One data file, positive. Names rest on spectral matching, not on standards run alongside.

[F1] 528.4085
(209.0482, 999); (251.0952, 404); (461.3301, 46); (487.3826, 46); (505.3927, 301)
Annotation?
No annotation. Observed at 8.2 min.

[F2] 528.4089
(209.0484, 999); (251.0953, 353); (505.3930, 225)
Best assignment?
Unassigned. Observed at 8.5 min.

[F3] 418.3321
(81.0702, 41) <C6H9+>; (83.0858, 46) <C6H11+>; (91.0544, 999) <C7H7+>; (95.0856, 52) <C7H11+>; (97.1013, 75) <C7H13+>; (135.1168, 50) <C10H15+>; (149.1325, 45) <C11H17+>; (247.2422, 104) <C18H31+>; (265.2531, 115) <C18H33O+>; (282.2795, 920) <C18H36NO+>; (310.2743, 57) <C19H36NO2+>; (372.3263, 106) <C25H42NO+>
Best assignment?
The ion is C26H44NO3+. Confidence 0.99. Observed at 8.7 min.

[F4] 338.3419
(81.0701, 252) <C6H9+>; (83.0858, 380) <C6H11+>; (95.0856, 272) <C7H11+>; (97.0650, 114) <C6H9O+>; (97.1013, 406) <C7H13+>; (100.0758, 128) <C5H10NO+>; (107.0857, 110) <C8H11+>; (109.1014, 196) <C8H13+>; (111.0806, 109) <C7H11O+>; (111.1169, 180) <C8H15+>; (114.0915, 154) <C6H12NO+>; (121.1013, 193) <C9H13+>; (128.1071, 109) <C7H14NO+>; (135.1169, 234) <C10H15+>; (149.1326, 173) <C11H17+>; (303.3050, 300) <C22H39+>; (321.3155, 394) <C22H41O+>; (338.3421, 999) <C22H44NO+ precursor>
What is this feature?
The ion is C22H44NO+. Likely class: Fatty Acyls. Possibly formed in the source. Confidence 1.00. Observed at 8.0 min.

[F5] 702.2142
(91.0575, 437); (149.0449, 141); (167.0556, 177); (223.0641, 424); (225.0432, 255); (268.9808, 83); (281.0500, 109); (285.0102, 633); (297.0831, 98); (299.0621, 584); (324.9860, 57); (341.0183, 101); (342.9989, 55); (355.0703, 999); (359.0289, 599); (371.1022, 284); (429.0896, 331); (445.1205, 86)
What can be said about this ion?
Unassigned. Observed at 8.3 min.

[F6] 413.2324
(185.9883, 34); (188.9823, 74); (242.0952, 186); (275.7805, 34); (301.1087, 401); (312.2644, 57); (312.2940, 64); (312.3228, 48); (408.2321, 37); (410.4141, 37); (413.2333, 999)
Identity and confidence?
Unknown. Observed at 8.4 min.

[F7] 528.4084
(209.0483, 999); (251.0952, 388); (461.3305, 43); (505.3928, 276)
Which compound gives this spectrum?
Unknown. Observed at 8.1 min.

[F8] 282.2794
(81.0701, 192) <C6H9+>; (83.0858, 393) <C6H11+>; (93.0700, 123) <C7H9+>; (95.0856, 273) <C7H11+>; (97.0648, 120); (97.1013, 472) <C7H13+>; (100.0760, 153) <C5H10NO+>; (107.0858, 111) <C8H11+>; (109.1014, 157) <C8H13+>; (111.0808, 155); (111.1170, 212) <C8H15+>; (114.0916, 184) <C6H12NO+>; (121.1015, 203) <C9H13+>; (135.1169, 252) <C10H15+>; (149.1326, 224) <C11H17+>; (247.2427, 337) <C18H31+>; (265.2528, 336) <C18H33O+>; (282.2797, 999) <C18H36NO+ precursor>
Best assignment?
C18H35NO, seen as [M+H]+: FA 18:1 amide. Class: fatty acid amide. Observed at 8.6 min.

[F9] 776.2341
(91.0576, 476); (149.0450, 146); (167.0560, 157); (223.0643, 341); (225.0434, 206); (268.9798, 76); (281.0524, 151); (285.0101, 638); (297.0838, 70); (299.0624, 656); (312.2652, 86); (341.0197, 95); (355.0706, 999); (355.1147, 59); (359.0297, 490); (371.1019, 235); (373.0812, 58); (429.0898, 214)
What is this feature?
No confident match or formula. Observed at 8.5 min.

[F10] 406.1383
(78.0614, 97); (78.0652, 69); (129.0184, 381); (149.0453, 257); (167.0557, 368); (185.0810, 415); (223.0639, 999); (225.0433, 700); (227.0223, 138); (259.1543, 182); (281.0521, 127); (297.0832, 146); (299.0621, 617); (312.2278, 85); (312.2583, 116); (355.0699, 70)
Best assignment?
Not annotated. Observed at 8.0 min.

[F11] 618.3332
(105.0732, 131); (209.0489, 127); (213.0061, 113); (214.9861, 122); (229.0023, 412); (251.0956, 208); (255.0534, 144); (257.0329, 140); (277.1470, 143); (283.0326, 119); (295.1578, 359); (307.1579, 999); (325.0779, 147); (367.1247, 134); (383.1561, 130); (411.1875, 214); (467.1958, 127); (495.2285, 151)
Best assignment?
Unassigned. Observed at 8.7 min.

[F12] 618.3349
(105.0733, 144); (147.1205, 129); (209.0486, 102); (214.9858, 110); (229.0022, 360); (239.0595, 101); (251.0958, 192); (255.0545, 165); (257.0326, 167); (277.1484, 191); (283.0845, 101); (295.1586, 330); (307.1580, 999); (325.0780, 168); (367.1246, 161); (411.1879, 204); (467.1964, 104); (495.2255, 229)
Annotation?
Unassigned. Observed at 8.4 min.

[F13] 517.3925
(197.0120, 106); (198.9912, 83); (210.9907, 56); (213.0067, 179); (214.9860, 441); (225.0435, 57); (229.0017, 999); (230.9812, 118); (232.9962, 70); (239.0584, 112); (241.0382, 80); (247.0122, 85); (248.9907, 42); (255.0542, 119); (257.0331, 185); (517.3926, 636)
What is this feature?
Unknown. Observed at 8.4 min.

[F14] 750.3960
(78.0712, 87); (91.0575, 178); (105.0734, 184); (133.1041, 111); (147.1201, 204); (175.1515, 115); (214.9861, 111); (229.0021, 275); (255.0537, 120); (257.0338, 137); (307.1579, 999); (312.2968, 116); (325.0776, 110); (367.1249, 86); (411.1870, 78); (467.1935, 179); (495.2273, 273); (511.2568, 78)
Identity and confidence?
No annotation. Observed at 8.6 min.

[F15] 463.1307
(91.0575, 105) <C4H11S+>; (149.0451, 124); (167.0556, 166); (223.0640, 701); (225.0432, 587); (227.0224, 103); (281.0514, 194) <C16H7F2N2O+>; (283.0307, 93); (285.0099, 161); (297.0827, 87); (299.0621, 999) <C16H9F2N2O2+>; (355.0704, 203); (359.0290, 40) <C17H9F2N2O3S+>
What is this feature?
[M+H-2H2O]+ of C23H25F3N2O5S; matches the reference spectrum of CC1CN(c2ccc(OC(F)(F)F)cc2)CC(C)N1S(=O)(=O)c1cccc2c1CC(C(=O)O)C2. Observed at 8.3 min.

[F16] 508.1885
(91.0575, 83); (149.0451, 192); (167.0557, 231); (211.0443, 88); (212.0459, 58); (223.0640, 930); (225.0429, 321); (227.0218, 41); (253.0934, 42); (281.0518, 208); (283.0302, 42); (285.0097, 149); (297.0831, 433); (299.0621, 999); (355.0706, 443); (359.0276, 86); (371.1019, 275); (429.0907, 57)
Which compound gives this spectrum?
No confident match or formula. Observed at 8.3 min.

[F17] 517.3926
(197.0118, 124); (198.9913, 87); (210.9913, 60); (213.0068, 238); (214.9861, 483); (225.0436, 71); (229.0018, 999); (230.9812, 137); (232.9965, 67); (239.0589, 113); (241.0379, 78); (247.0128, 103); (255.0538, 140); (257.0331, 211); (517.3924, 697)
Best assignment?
Unknown. Observed at 8.3 min.

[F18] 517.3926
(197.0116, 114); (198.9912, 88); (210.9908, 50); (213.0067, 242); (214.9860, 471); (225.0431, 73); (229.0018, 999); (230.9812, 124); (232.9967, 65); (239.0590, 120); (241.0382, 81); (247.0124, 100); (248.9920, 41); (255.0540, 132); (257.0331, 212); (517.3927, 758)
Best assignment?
No annotation. Observed at 8.2 min.

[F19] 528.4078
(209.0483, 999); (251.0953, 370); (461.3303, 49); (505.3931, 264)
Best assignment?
Unassigned. Observed at 8.6 min.

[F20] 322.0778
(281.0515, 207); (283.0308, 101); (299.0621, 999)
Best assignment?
No confident match or formula. Observed at 8.3 min.

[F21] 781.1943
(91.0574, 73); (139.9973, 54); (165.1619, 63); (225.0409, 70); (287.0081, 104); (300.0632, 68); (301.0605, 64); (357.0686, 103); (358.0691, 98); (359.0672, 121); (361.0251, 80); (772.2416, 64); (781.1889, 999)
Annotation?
Unknown. Observed at 8.4 min.

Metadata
Sample origin: Escherichia coli
Acquired on: Q Exactive
Preparation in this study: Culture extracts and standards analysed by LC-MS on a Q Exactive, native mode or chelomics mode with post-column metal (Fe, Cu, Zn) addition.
Method: chelomics
Treatment: domoic acid
Strain: Nissle
Material: culture extract
Title: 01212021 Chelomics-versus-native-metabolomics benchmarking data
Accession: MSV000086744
